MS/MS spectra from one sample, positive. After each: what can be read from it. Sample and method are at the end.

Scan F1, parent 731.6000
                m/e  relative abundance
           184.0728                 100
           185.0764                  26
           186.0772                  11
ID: Ion formula C41H84N2O6P+; adduct and structure open. Likely class: Sphingolipids. Retention 1119 s.

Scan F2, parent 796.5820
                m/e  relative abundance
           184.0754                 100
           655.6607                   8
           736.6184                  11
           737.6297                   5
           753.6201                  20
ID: Ion C45H83NO8P+, likely [M+H]+ of C45H82NO8P; structure open. Retention 1193 s.

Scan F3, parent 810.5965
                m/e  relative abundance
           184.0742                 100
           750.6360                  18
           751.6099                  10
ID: Fragments are those of a phosphatidylcholine. Mass fits PC 38:4, C46H84NO8P, as [M+H]+. Retention 1237 s.

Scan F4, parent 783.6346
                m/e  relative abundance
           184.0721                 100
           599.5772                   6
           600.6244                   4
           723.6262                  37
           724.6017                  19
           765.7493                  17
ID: Fragment formulas: 724.6017 C43H83NO5P+, 599.5772 C41H75O2+, 184.0721 C5H15NO4P+. sphingomyelin; SM 40:3;O2; C45H87N2O6P; [M+H]+. Retention 1248 s.

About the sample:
Acquired on: LTQ Velos ETD
Sample: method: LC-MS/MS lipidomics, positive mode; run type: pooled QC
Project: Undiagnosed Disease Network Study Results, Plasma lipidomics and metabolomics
